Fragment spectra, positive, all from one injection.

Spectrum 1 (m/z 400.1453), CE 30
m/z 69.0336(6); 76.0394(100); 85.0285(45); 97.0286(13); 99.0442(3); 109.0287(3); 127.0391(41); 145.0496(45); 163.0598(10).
Ion C14H26NO12+, likely [M+H]+ of C14H25NO12; structure open. (p = 0.92). RT 8.3 min.
Annotated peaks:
  m/z 69.0336 C4H5O+
  m/z 76.0394 C2H6NO2+
  m/z 85.0285 C4H5O2+
  m/z 97.0286 C5H5O2+
  m/z 127.0391 C6H7O3+
  m/z 145.0496 C6H9O4+
  m/z 163.0598 C6H11O5+

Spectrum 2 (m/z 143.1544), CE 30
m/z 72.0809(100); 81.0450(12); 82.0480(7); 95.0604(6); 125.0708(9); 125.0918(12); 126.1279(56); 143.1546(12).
The ion is C8H19N2+. (p = 1.00). RT 8.4 min.
Annotated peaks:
  m/z 72.0809 C4H10N+ loss of C4H9N
  m/z 126.1279 C8H16N+ loss of NH3
  m/z 143.1546 precursor

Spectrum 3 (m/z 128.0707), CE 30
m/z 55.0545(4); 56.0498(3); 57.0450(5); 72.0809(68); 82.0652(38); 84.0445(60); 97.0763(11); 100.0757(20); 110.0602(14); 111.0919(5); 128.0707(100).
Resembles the [M+H-H2O]+ spectrum of 5-aminopentanoate (NCCCCC(=O)O, m/z 100.0757); the precursor differs by +CO. That gives C6H10NO2+. The scaffold is a hypothesis. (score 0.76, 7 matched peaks). RT 8.4 min.
Annotated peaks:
  m/z 55.0545 C4H7+ loss of C2H3NO2
  m/z 56.0498 C3H6N+ loss of C3H4O2
  m/z 72.0809 C4H10N+ loss of C2O2
  m/z 82.0652 C5H8N+ loss of CH2O2
  m/z 84.0445 C4H6NO+ loss of C2H4O
  m/z 100.0757 C5H10NO+ loss of CO
  m/z 110.0602 C6H8NO+ loss of H2O
  m/z 128.0707 precursor

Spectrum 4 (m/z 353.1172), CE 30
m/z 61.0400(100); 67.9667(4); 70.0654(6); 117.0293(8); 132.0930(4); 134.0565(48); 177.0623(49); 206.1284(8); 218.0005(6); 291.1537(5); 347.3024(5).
The ion is C8H17N8O8+. (p = 0.98). RT 8.6 min.
Annotated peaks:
  m/z 117.0293 C3H5N2O3+
  m/z 134.0565 C3H8N3O3+
  m/z 177.0623 C4H9N4O4+
Ranked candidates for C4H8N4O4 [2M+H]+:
  Allantoic acid, NC(=O)NC(NC(N)=O)C(=O)O (0.30)
  not listed (0.70)

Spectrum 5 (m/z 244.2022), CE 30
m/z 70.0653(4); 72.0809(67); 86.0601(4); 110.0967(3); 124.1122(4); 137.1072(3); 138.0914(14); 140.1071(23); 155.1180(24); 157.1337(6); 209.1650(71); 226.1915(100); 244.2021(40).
Ion C12H26N3O2+, likely [M+H]+ of C12H25N3O2; structure open. (p = 0.79). RT 8.8 min.
Annotated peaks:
  m/z 72.0809 C4H10N+
  m/z 86.0601 C4H8NO+
  m/z 124.1122 C8H14N+
  m/z 140.1071 C8H14NO+
  m/z 155.1180 C8H15N2O+ loss of C4H11NO
  m/z 157.1337 C8H17N2O+ loss of C4H9NO
  m/z 209.1650 C12H21N2O+ loss of H2O + NH3
  m/z 226.1915 C12H24N3O+ loss of H2O
  m/z 244.2021 precursor

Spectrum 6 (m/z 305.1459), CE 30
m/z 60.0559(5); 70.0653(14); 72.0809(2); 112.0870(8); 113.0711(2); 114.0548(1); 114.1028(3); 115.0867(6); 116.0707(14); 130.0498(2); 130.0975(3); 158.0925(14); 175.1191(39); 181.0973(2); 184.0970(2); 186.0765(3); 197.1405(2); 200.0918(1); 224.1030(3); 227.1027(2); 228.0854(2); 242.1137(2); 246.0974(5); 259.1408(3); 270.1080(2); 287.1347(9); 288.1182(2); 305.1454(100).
Ion C11H21N4O6+, likely [M+H]+ of C11H20N4O6; structure open. Likely class: Carboxylic acids and derivatives. (p = 1.00). RT 9.3 min.
Annotated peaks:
  m/z 70.0653 C4H8N+
  m/z 72.0809 C4H10N+
  m/z 112.0870 C5H10N3+
  m/z 113.0711 C5H9N2O+
  m/z 114.1028 C5H12N3+
  m/z 115.0867 C5H11N2O+
  m/z 116.0707 C5H10NO2+
  m/z 130.0498 C5H8NO3+
  m/z 130.0975 C5H12N3O+
  m/z 158.0925 C6H12N3O2+
  m/z 175.1191 C6H15N4O2+
  m/z 181.0973 C9H13N2O2+
  m/z 184.0970 C9H14NO3+
  m/z 186.0765 C8H12NO4+
  m/z 197.1405 C9H17N4O+
  m/z 224.1030 C10H14N3O3+ loss of CH7NO3
  m/z 227.1027 C10H15N2O4+ loss of CH6N2O2
  m/z 242.1137 C10H16N3O4+ loss of CH5NO2
  m/z 246.0974 C10H16NO6+ loss of CH5N3
  m/z 259.1408 C10H19N4O4+ loss of CH2O2
  m/z 270.1080 C11H16N3O5+ loss of H2O + NH3
  m/z 287.1347 C11H19N4O5+ loss of H2O
  m/z 305.1454 precursor

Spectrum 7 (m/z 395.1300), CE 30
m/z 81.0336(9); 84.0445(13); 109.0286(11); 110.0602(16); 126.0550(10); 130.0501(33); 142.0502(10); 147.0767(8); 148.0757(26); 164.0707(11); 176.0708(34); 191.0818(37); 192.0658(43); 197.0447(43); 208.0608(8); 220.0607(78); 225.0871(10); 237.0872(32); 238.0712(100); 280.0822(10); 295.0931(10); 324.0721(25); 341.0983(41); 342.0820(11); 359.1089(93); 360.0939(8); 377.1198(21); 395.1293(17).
Ion C14H23N2O11+, likely [M+H]+ of C14H22N2O11; structure open. (p = 0.99). RT 9.3 min.
Annotated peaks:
  m/z 81.0336 C5H5O+
  m/z 84.0445 C4H6NO+
  m/z 109.0286 C6H5O2+
  m/z 110.0602 C6H8NO+
  m/z 126.0550 C6H8NO2+
  m/z 130.0501 C5H8NO3+
  m/z 142.0502 C6H8NO3+
  m/z 147.0767 C5H11N2O3+
  m/z 148.0757 C9H10NO+
  m/z 164.0707 C9H10NO2+
  m/z 176.0708 C10H10NO2+
  m/z 191.0818 C10H11N2O2+
  m/z 192.0658 C10H10NO3+
  m/z 197.0447 C9H9O5+
  m/z 208.0608 C10H10NO4+
  m/z 220.0607 C11H10NO4+
  m/z 225.0871 C10H13N2O4+
  m/z 237.0872 C11H13N2O4+
  m/z 238.0712 C11H12NO5+
  m/z 280.0822 C13H14NO6+
  m/z 295.0931 C13H15N2O6+
  m/z 324.0721 C14H14NO8+ loss of H9NO3
  m/z 341.0983 C14H17N2O8+ loss of 3 H2O
  m/z 342.0820 C14H16NO9+ loss of 2 H2O + NH3
  m/z 359.1089 C14H19N2O9+ loss of 2 H2O
  m/z 360.0939 C14H18NO10+ loss of H2O + NH3
  m/z 377.1198 C14H21N2O10+ loss of H2O
  m/z 395.1293 precursor

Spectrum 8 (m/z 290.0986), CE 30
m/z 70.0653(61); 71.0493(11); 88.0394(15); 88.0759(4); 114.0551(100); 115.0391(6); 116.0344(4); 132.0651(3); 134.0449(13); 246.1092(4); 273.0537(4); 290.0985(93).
Formula only (level 4): C10H15N3O7, [M+H]+. RT 9.3 min.
Annotated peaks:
  m/z 70.0653 C4H8N+
  m/z 71.0493 C4H7O+
  m/z 88.0394 C3H6NO2+
  m/z 88.0759 C4H10NO+
  m/z 114.0551 C5H8NO2+
  m/z 115.0391 C5H7O3+
  m/z 134.0449 C4H8NO4+
  m/z 290.0985 precursor

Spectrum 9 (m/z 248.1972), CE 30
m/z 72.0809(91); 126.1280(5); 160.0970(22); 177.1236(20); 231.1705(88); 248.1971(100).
Ion C11H26N3O3+, likely [M+H]+ of C11H25N3O3; structure open. (p = 0.98). RT 9.3 min.
Annotated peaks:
  m/z 72.0809 C4H10N+
  m/z 126.1280 C8H16N+
  m/z 160.0970 C7H14NO3+ loss of C4H12N2
  m/z 177.1236 C7H17N2O3+ loss of C4H9N
  m/z 231.1705 C11H23N2O3+ loss of NH3
  m/z 248.1971 precursor
Ranked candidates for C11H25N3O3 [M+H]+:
  NCCCCNCCCCNC(=O)C(O)CO (in silico) (0.12)
  not listed (0.88)

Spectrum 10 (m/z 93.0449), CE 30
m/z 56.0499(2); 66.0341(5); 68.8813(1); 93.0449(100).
The ion is C5H5N2+. (p = 0.98). RT 9.3 min.
Annotated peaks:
  m/z 66.0341 C4H4N+ loss of HCN
  m/z 93.0449 precursor

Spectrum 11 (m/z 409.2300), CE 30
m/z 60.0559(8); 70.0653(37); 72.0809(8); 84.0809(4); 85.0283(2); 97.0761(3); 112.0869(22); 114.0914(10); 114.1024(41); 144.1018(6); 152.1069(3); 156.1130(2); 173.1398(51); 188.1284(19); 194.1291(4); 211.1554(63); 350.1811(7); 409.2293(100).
The ion is best explained as C16H33N4O8+. RT 9.6 min.
Annotated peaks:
  m/z 70.0653 C4H8N+
  m/z 72.0809 C4H10N+
  m/z 84.0809 C5H10N+
  m/z 97.0761 C5H9N2+
  m/z 112.0869 C5H10N3+
  m/z 114.0914 C6H12NO+
  m/z 114.1024 C5H12N3+
  m/z 144.1018 C7H14NO2+
  m/z 152.1069 C9H14NO+
  m/z 173.1398 C7H17N4O+
  m/z 188.1284 C9H18NO3+
  m/z 194.1291 C10H16N3O+
  m/z 211.1554 C10H19N4O+
  m/z 350.1811 C15H28NO8+ loss of CH5N3
  m/z 409.2293 precursor

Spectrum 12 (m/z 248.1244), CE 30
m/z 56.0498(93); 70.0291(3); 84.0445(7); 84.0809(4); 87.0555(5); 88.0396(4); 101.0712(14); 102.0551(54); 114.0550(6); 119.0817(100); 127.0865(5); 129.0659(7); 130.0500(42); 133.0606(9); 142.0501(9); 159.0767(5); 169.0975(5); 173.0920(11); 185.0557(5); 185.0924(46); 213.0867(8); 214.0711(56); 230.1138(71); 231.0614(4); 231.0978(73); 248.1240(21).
Ion C9H18N3O5+, likely [M+H]+ of C9H17N3O5; structure open. Likely class: Carboxylic acids and derivatives. (p = 0.99). RT 9.7 min.
Annotated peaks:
  m/z 56.0498 C3H6N+
  m/z 84.0445 C4H6NO+
  m/z 87.0555 C3H7N2O+
  m/z 88.0396 C3H6NO2+
  m/z 101.0712 C4H9N2O+
  m/z 102.0551 C4H8NO2+
  m/z 114.0550 C5H8NO2+
  m/z 119.0817 C4H11N2O2+
  m/z 127.0865 C6H11N2O+
  m/z 129.0659 C5H9N2O2+
  m/z 130.0500 C5H8NO3+
  m/z 133.0606 C4H9N2O3+
  m/z 142.0501 C6H8NO3+
  m/z 159.0767 C6H11N2O3+ loss of C3H7NO2
  m/z 169.0975 C8H13N2O2+ loss of CH5NO3
  m/z 173.0920 C7H13N2O3+ loss of C2H5NO2
  m/z 185.0557 C7H9N2O4+ loss of C2H9NO
  m/z 185.0924 C8H13N2O3+ loss of CH5NO2
  m/z 213.0867 C9H13N2O4+ loss of H2O + NH3
  m/z 230.1138 C9H16N3O4+ loss of H2O
  m/z 231.0978 C9H15N2O5+ loss of NH3
  m/z 248.1240 precursor

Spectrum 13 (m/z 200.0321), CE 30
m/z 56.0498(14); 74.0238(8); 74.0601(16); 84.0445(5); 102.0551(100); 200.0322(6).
The ion is C4H11NO6P+. Likely class: Carboxylic acids and derivatives. (p = 0.99). RT 9.7 min.
Annotated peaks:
  m/z 56.0498 C3H6N+
  m/z 74.0238 C2H4NO2+
  m/z 74.0601 C3H8NO+
  m/z 84.0445 C4H6NO+
  m/z 102.0551 C4H8NO2+ loss of H3PO4
  m/z 200.0322 precursor

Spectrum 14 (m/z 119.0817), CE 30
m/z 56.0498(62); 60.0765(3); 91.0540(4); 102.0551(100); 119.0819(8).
The ion is C4H11N2O2+. Likely class: Carboxylic acids and derivatives. (p = 1.00). RT 9.8 min.
Annotated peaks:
  m/z 56.0498 C3H6N+ loss of CH5NO2
  m/z 102.0551 C4H8NO2+ loss of NH3
  m/z 119.0819 precursor
Ranked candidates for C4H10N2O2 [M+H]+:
  N-(2-Aminoethyl)glycine, NCCNCC(=O)O (0.18)
  2,4-Diaminobutyric acid, NCCC(N)C(=O)O (0.13)
  not listed (0.69)

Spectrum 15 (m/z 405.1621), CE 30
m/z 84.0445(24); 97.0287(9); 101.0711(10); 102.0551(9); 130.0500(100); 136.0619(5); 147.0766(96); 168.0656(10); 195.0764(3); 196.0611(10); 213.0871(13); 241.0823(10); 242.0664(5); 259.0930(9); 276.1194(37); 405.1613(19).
Ion C15H25N4O9+, likely [M+H]+ of C15H24N4O9; structure open. Likely class: Carboxylic acids and derivatives. (p = 0.99). RT 9.8 min.
Annotated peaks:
  m/z 84.0445 C4H6NO+
  m/z 97.0287 C5H5O2+
  m/z 101.0711 C4H9N2O+
  m/z 102.0551 C4H8NO2+
  m/z 130.0500 C5H8NO3+
  m/z 147.0766 C5H11N2O3+
  m/z 168.0656 C8H10NO3+
  m/z 196.0611 C9H10NO4+
  m/z 213.0871 C9H13N2O4+
  m/z 241.0823 C10H13N2O5+
  m/z 242.0664 C10H12NO6+
  m/z 259.0930 C10H15N2O6+
  m/z 276.1194 C10H18N3O6+
  m/z 405.1613 precursor
Ranked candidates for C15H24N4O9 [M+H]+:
  NC(=O)CCC(NC(=O)CCC(NC(=O)CCC(N)C(=O)O)C(=O)O)C(=O)O (0.44)
  not listed (0.56)

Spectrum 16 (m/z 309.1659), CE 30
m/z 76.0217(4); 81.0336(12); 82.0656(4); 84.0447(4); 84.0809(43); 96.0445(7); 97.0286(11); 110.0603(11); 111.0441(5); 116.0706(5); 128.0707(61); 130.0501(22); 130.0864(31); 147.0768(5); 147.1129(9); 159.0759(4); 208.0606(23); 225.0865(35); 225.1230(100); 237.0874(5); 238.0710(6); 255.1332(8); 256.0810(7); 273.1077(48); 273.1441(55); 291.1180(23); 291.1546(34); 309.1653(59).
Ion C12H25N2O7+, likely [M+H]+ of C12H24N2O7; structure open. (p = 0.96). RT 9.9 min.
Annotated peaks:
  m/z 81.0336 C5H5O+
  m/z 82.0656 C5H8N+
  m/z 84.0447 C4H6NO+
  m/z 84.0809 C5H10N+
  m/z 96.0445 C5H6NO+
  m/z 97.0286 C5H5O2+
  m/z 110.0603 C6H8NO+
  m/z 111.0441 C6H7O2+
  m/z 116.0706 C5H10NO2+
  m/z 128.0707 C6H10NO2+
  m/z 130.0501 C5H8NO3+
  m/z 130.0864 C6H12NO2+
  m/z 147.0768 C5H11N2O3+
  m/z 147.1129 C6H15N2O2+
  m/z 225.0865 C10H13N2O4+ loss of C2H12O3
  m/z 225.1230 C11H17N2O3+ loss of CH8O4
  m/z 255.1332 C12H19N2O4+ loss of 3 H2O
  m/z 273.1441 C12H21N2O5+ loss of 2 H2O
  m/z 291.1546 C12H23N2O6+ loss of H2O
  m/z 309.1653 precursor
Ranked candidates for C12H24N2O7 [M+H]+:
  fructosyl-lysine, NC(CCCCNCC(=O)C(O)C(O)C(O)CO)C(=O)O (0.27)
  e-Fructoselysine, NC(CCCCNCC1(O)OC(CO)C(O)C1O)C(=O)O (0.04)
  not listed (0.69)

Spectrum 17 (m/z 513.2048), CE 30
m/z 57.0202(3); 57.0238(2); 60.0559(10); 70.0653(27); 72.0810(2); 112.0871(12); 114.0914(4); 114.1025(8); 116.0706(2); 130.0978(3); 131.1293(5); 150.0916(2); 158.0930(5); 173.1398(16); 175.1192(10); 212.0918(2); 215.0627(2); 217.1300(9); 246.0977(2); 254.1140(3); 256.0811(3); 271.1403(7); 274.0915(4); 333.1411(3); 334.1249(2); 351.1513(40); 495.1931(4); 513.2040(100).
Ion C18H33N4O13+, likely [M+H]+ of C18H32N4O13; structure open. (p = 0.96). RT 10.0 min.
Annotated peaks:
  m/z 70.0653 C4H8N+
  m/z 72.0810 C4H10N+
  m/z 112.0871 C5H10N3+
  m/z 114.0914 C6H12NO+
  m/z 114.1025 C5H12N3+
  m/z 116.0706 C5H10NO2+
  m/z 130.0978 C5H12N3O+
  m/z 131.1293 C5H15N4+
  m/z 150.0916 C9H12NO+
  m/z 158.0930 C6H12N3O2+
  m/z 173.1398 C7H17N4O+
  m/z 175.1192 C6H15N4O2+
  m/z 217.1300 C8H17N4O3+
  m/z 246.0977 C10H16NO6+
  m/z 254.1140 C11H16N3O4+
  m/z 256.0811 C11H14NO6+
  m/z 271.1403 C11H19N4O4+
  m/z 274.0915 C11H16NO7+
  m/z 333.1411 C12H21N4O7+
  m/z 334.1249 C12H20N3O8+
  m/z 351.1513 C12H23N4O8+
  m/z 495.1931 C18H31N4O12+ loss of H2O
  m/z 513.2040 precursor

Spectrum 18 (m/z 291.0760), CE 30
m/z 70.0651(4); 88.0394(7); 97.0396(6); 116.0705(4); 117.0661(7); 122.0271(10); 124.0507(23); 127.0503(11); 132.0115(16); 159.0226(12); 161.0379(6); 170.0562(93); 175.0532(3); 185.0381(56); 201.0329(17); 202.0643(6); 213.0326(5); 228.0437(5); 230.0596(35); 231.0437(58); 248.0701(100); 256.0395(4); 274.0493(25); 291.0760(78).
Ion C9H15N4O5S+, likely [M+H]+ of C9H14N4O5S; structure open. Likely class: Carboxylic acids and derivatives. (p = 0.94). RT 10.1 min.
Annotated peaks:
  m/z 88.0394 C3H6NO2+
  m/z 97.0396 C4H5N2O+
  m/z 116.0705 C5H10NO2+
  m/z 117.0661 C4H9N2O2+
  m/z 122.0271 C3H8NO2S+
  m/z 124.0507 C5H6N3O+
  m/z 127.0503 C5H7N2O2+
  m/z 132.0115 C4H6NO2S+
  m/z 159.0226 C5H7N2O2S+
  m/z 161.0379 C5H9N2O2S+
  m/z 170.0562 C6H8N3O3+
  m/z 185.0381 C7H9N2O2S+
  m/z 201.0329 C7H9N2O3S+ loss of C2H6N2O2
  m/z 202.0643 C7H12N3O2S+ loss of C2H3NO3
  m/z 213.0326 C8H9N2O3S+ loss of CH6N2O2
  m/z 228.0437 C8H10N3O3S+ loss of CH5NO2
  m/z 230.0596 C8H12N3O3S+ loss of CH3NO2
  m/z 231.0437 C8H11N2O4S+ loss of CH4N2O
  m/z 248.0701 C8H14N3O4S+ loss of HNCO
  m/z 256.0395 C9H10N3O4S+ loss of H2O + NH3
  m/z 274.0493 C9H12N3O5S+ loss of NH3
  m/z 291.0760 precursor

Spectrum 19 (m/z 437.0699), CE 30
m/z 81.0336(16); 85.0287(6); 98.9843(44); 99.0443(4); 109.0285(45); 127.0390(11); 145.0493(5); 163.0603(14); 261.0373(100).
Ion C12H22O15P+, likely [M+H]+ of C12H21O15P; structure open. (p = 0.99). RT 10.5 min.
Annotated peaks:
  m/z 81.0336 C5H5O+
  m/z 85.0287 C4H5O2+
  m/z 98.9843 H4O4P+
  m/z 99.0443 C5H7O2+
  m/z 109.0285 C6H5O2+
  m/z 127.0390 C6H7O3+
  m/z 145.0493 C6H9O4+
  m/z 163.0603 C6H11O5+
  m/z 261.0373 C6H14O9P+
Ranked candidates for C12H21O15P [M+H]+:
  O=C(O)C1OC(OC2C(O)C(O)C(O)C(OP(=O)(O)O)C2O)C(O)C(O)C1O (in silico) (0.06)
  O=C(O)C1OC(OC2C(O)C(O)C(O)C(O)C2OP(=O)(O)O)C(O)C(O)C1O (in silico) (0.05)
  not listed (0.89)

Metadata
Sample origin: Arabidopsis thaliana
Mass spectrometer: Thermo Q Exactive HF hybrid Orbitrap
Material: plant tissue
Method: HILIC amide, positive mode
Title: Arabidopsis Nit1 knockout metabolomics
